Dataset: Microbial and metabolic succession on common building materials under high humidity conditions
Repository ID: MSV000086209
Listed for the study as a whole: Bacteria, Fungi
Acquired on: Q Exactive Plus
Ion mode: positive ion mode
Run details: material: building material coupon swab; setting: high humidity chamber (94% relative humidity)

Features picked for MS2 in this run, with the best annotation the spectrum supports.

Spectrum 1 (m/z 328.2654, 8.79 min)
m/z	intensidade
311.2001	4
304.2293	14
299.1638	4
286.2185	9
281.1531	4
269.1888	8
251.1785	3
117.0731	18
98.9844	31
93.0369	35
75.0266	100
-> Not annotated.

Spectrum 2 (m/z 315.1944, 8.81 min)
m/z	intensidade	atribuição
315.1949	20	C20H27O3+ precursor
297.1844	8	C20H25O2+ loss of H2O
269.1898	25	C19H25O+ loss of CH2O2
269.1535	12	C18H21O2+ loss of C2H6O
259.1694	7	C17H23O2+ loss of C3H4O
257.1531	9	C17H21O2+ loss of C3H6O
251.1779	14	C19H23+ loss of CH2O2 + H2O
241.1939	11	C18H25+ loss of C2H2O3
227.1431	10	C16H19O+ loss of C4H8O2
219.1370	15	C14H19O2+ loss of C6H8O
213.1272	10	C15H17O+
213.0909	6	C14H13O2+
207.9475	8
206.9404	15
199.0753	8	C13H11O2+
188.0788	8
187.1103	8
187.0748	100	C12H11O2+
185.1322	6	C14H17+
163.1111	8	C11H15O+
159.9816	12
149.0232	5	C8H5O3+
148.0836	7
147.0800	95	C10H11O+
141.9707	8
109.1013	5	C8H13+
92.0579	7
91.0545	12	C7H7+
-> Composition C20H27O3+; not identified further. (p = 1.00)

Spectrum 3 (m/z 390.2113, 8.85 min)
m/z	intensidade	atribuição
374.1875	7
373.1835	29	C18H29O8+ loss of NH3
245.1387	11	C12H21O5+
227.1278	9	C12H19O4+
188.1004	8
187.0958	100	C9H15O4+
169.0852	13	C9H13O3+
157.0491	3
149.0229	56	C8H5O3+
129.0542	4	C6H9O3+
114.0912	16
111.0439	23	C6H7O2+
109.1013	3
101.0598	8	C5H9O2+
83.0494	4
75.0265	4
-> Composition C18H32NO8+; not identified further. (p = 0.97)

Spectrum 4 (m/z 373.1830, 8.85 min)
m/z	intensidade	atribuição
331.1891	6
321.1678	5
273.9081	5
269.2660	10
245.1371	5	C12H21O5+
203.1060	16	C13H15O2+
187.0957	100	C9H15O4+
169.0858	20	C9H13O3+
167.1061	6	C10H15O2+
129.0544	16	C6H9O3+
111.0440	64	C6H7O2+
109.1014	7	C8H13+
101.0600	23	C5H9O2+
99.0444	4	C5H7O2+
95.0856	9	C7H11+
93.0702	6	C7H9+
84.0946	3
83.0495	23	C5H7O+
75.9155	4
73.0470	4
67.0548	4	C5H7+
-> Composition C18H29O8+; not identified further. (p = 0.96)

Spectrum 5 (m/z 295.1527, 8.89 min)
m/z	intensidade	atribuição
263.1280	7	C15H19O4+ loss of CH4O
245.1161	23	C15H17O3+ loss of CH6O2
235.1325	7	C14H19O3+ loss of C2H4O2
217.1216	37	C14H17O2+ loss of C2H6O3
189.1265	16	C13H17O+
181.1218	15	C11H17O2+
177.1631	7	C13H21+
158.0521	14
157.0490	100	C7H9O4+
149.0228	12	C8H5O3+
139.0750	5	C8H11O2+
133.0645	3
133.0494	7	C5H9O4+
129.0182	14	C5H5O4+
121.1010	24	C9H13+
115.0388	42	C5H7O3+
111.0075	3
105.0698	11	C8H9+
105.0184	3
95.0854	7	C7H11+
93.0700	17	C7H9+
87.0443	21	C4H7O2+
81.0701	3
69.0340	9	C4H5O+
-> Ion C16H23O5+, likely [M+H]+ of C16H22O5; structure open. (p = 0.85)

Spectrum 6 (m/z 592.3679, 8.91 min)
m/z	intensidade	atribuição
465.1297	3
415.2324	13	C21H35O8+
397.2201	5
387.2360	21	C20H35O7+
369.2256	28	C20H33O6+
295.1881	4
245.1373	30	C12H21O5+
228.1304	14
227.1270	100	C12H19O4+
189.1114	41	C9H17O4+
172.1047	3
171.1010	94	C9H15O3+
158.0274	3
153.0907	13	C9H13O2+
143.1064	5	C8H15O2+
125.0958	57	C8H13O+
107.0857	7	C8H11+
97.1013	36	C7H13+
93.0704	3
83.0857	6	C6H11+
69.0706	3
67.0547	4
55.0548	5	C4H7+
-> Ion C29H54NO11+, likely [M+NH4]+ of C29H50O11; structure open. (p = 0.97)

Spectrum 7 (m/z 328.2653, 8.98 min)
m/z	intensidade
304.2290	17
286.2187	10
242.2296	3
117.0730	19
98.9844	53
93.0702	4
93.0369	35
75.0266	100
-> Not annotated.

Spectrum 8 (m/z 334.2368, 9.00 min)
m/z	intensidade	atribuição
315.1949	5
299.1995	26	C20H27O2+ loss of H2O + NH3
287.2002	5	C19H27O2+ loss of CH5NO
271.2043	9	C19H27O+ loss of CH5NO2
269.1893	10	C19H25O+ loss of CH7NO2
254.1990	6
253.1943	46	C19H25+ loss of CH7NO3
211.1481	5
197.1331	5
183.1164	7	C14H15+
172.1196	8
171.1163	100	C13H15+
159.1167	7	C12H15+
157.1005	10	C12H13+
155.1063	5	C9H15O2+
149.0961	6	C10H13O+
147.1164	23	C11H15+
145.1006	12	C11H13+
143.0854	4	C11H11+
138.0675	4
135.1165	4
133.1010	7	C10H13+
131.0852	27	C10H11+
125.0963	5	C8H13O+
109.1010	13	C8H13+
107.0857	4	C8H11+
95.0860	6	C7H11+
-> Composition C20H32NO3+; not identified further. (p = 1.00)

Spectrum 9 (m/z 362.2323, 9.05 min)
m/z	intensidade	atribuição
346.2072	9
345.2050	40	C21H29O4+ loss of NH3
285.1852	15	C19H25O2+ loss of C2H7NO2
227.1425	9	C16H19O+
204.1095	11
203.1062	100	C13H15O2+
157.0863	3
-> Ion C21H32NO4+, likely [M+NH4]+ of C21H28O4; structure open. (p = 0.99).
Possible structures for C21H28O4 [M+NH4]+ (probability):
- 19% COC(=O)C1(C)CCCC2(C)c3cc(OC)c(C(C)=O)cc3CCC12
- 13% Methyl 15-hydroxy-7-oxodehydroabietate, COC(=O)C1(C)CCCC2(C)c3ccc(C(C)(C)O)cc3C(=O)CC12
- 5% COC(=O)C1(C)CCCC2(C)c3cc(O)c(C(C)C)cc3C(=O)CC12
- 63% other

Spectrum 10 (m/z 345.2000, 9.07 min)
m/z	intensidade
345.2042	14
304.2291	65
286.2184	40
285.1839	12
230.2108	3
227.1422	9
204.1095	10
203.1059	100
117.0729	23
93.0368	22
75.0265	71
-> Not annotated.

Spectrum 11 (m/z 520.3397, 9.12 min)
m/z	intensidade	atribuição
332.9010	8
228.8480	8
184.0732	100	C5H15NO4P+
179.0914	8
148.8132	7
146.1885	7
137.0592	12	C8H9O2+
133.0999	8
104.1071	87	C5H14NO+
86.0966	9	C5H12N+
60.0814	5	C3H10N+
-> LPC 18:2, C26H50NO7P, [M+H]+; lysophosphatidylcholine by its class-specific fragments.

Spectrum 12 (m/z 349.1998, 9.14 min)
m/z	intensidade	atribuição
331.1872	9
307.2312	11
306.2288	74
305.2327	9
289.2190	8
288.2213	47
287.1996	10	C19H27O2+ loss of CH2O3
285.1846	31	C19H25O2+ loss of CH2O2 + H2O
269.1898	12	C19H25O+ loss of CH4O4
267.1732	8	C19H23O+ loss of CH6O4
257.1906	8	C18H25O+ loss of C2H4O4
253.1941	9	C19H25+ loss of CH4O5
251.1806	8	C19H23+ loss of CH6O5
185.1326	10	C14H17+
171.1164	23	C13H15+
149.0966	8	C10H13O+
147.0802	25	C10H11O+
133.1010	9	C10H13+
121.1010	22	C9H13+
119.0696	22	C5H11O3+
109.1011	20	C8H13+
95.0858	11	C7H11+
95.0336	30	C2H7O4+
93.0368	23
77.0233	100	C2H5O3+
76.0299	9
76.0259	19
75.0265	64
-> Ion C20H29O5+, likely [M+H]+ of C20H28O5; structure open. (p = 0.92)

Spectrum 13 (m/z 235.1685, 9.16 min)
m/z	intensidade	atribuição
235.1687	74	C15H23O2+ precursor
218.1108	12
217.1066	38
207.0307	11
189.0216	6
180.8741	6
179.1062	22	C11H15O2+ loss of C4H8
174.0844	8
173.0808	38
159.0650	85
155.0702	24
150.9899	8
148.8116	6
133.1010	12	C10H13+
119.0855	9	C9H11+
111.1171	6	C8H15+
111.0444	9	C6H7O2+
107.0854	100	C8H11+
105.0699	10	C8H9+
101.0599	45	C5H9O2+
91.0542	7	C7H7+
85.0650	8	C5H9O+
79.0545	10	C6H7+
69.0705	10	C5H9+
68.9199	5
57.0705	44	C4H9+
50.0654	4
-> Ion C15H23O2+, likely [M+H]+ of C15H22O2; structure open. (p = 0.96).
Possible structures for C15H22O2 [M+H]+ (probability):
- 30% 3,5-Ditert-butyl-4-hydroxybenzaldehyde, CC(C)(C)c1cc(C=O)cc(C(C)(C)C)c1O
- 7% 3,5-Di-tert-butylsalicylaldehyde, CC(C)(C)c1cc(C=O)c(O)c(C(C)(C)C)c1
- 63% other

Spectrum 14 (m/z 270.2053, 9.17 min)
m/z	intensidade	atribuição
253.1258	3
230.2111	5
208.1772	10
207.1737	100	C14H23O+ loss of CH5NO2
189.1632	24	C14H21+ loss of CH7NO3
133.1009	12	C10H13+
113.0232	16	C5H5O3+
107.0856	58	C8H11+
105.0699	14	C8H9+
91.0546	4	C7H7+
85.0651	9	C5H9O+
79.0547	6	C6H7+
57.0705	13	C4H9+
-> Ion C15H28NO3+, likely [M+NH4]+ of C15H24O3; structure open. (p = 0.98)

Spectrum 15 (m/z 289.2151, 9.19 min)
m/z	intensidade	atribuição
289.2164	100	C19H29O2+ precursor
286.2213	10
279.1589	43
277.1290	12
271.2045	63	C19H27O+ loss of H2O
263.1649	11
243.2103	11	C18H27+ loss of CH2O2
243.1747	11	C17H23O+ loss of C2H6O
229.1589	17	C16H21O+ loss of C3H8O
207.1747	12	C14H23O+ loss of C5H6O
205.0865	15
175.0746	11	C11H11O2+
159.1165	9	C12H15+
149.0234	35
147.0805	12	C10H11O+
135.0811	39	C9H11O+
133.1012	10	C10H13+
131.0852	12	C10H11+
119.0856	67	C9H11+
117.0731	12
107.0856	12	C8H11+
107.0495	18	C7H7O+
95.0860	29	C7H11+
91.0549	13	C7H7+
88.0761	13
81.0703	14	C6H9+
69.0703	14	C5H9+
57.0704	11	C4H9+
-> Composition C19H29O2+; not identified further. (p = 0.99)

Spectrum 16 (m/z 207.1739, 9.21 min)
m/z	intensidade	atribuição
207.1742	11	C14H23O+ precursor
189.1646	6	C14H21+ loss of H2O
133.1008	10	C10H13+ loss of C4H10O
115.9641	4
108.0890	6
107.0856	100	C8H11+
105.0700	12	C8H9+
91.0545	8	C7H7+
85.0651	12	C5H9O+
84.9601	6
79.0547	9	C6H7+
73.0653	86	C4H9O+
59.0498	17	C3H7O+
57.0706	35	C4H9+
-> Composition C14H23O+; not identified further. (p = 1.00) Co-elutes with 14, which gives this ion as a fragment: possibly formed in the source.

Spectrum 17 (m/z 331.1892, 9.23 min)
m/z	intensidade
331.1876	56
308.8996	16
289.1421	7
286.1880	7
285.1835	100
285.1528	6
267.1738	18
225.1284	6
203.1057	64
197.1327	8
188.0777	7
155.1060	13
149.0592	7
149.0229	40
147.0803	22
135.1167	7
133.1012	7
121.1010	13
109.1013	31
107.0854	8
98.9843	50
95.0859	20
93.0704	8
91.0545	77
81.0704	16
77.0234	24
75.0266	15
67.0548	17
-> No confident match or formula.

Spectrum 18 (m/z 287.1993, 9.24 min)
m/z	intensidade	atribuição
287.1985	81	C19H27O2+ precursor
269.1891	57	C19H25O+ loss of H2O
251.1799	16	C19H23+ loss of 2 H2O
227.1796	20	C17H23+ loss of C2H4O2
227.1423	90	C16H19O+ loss of C3H8O
225.1634	45	C17H21+ loss of C2H6O2
213.1268	77	C15H17O+ loss of C4H10O
211.1481	20	C16H19+ loss of C3H8O2
209.1321	46	C16H17+ loss of C3H10O2
195.1168	19
185.1321	21	C14H17+
183.1163	28	C14H15+
171.1167	13	C13H15+
171.0797	37	C12H11O+
169.1012	15	C13H13+
159.0797	40	C11H11O+
157.1005	9	C12H13+
145.1008	17	C11H13+
133.1008	100	C10H13+
133.0644	43	C9H9O+
131.0852	34	C10H11+
119.0855	37	C9H11+
111.1166	35	C8H15+
95.0857	14	C7H11+
85.0650	47	C5H9O+
81.0702	24	C6H9+
75.0266	17
69.0704	39	C5H9+
-> Composition C19H27O2+; not identified further. (p = 1.00)

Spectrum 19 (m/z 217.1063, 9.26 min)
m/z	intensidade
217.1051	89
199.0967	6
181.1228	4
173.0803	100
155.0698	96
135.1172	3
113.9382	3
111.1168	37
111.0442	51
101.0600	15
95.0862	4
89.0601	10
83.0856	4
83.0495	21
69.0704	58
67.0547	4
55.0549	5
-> No annotation.

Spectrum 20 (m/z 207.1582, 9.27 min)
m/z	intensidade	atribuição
107.0856	21	C8H11+
84.9600	5
73.0653	100	C4H9O+
59.0499	19	C3H7O+
57.0706	8	C4H9+
-> Ion C10H23O4+, likely [M+H]+ of C10H22O4; structure open. (p = 0.96).
Possible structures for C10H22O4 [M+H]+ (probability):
- 44% COCC(C)OCC(C)OCC(C)O
- 4% 2-[2-(2-methoxypropoxy)propoxy]propan-1-ol, COC(C)COC(C)COC(C)CO
- 52% other
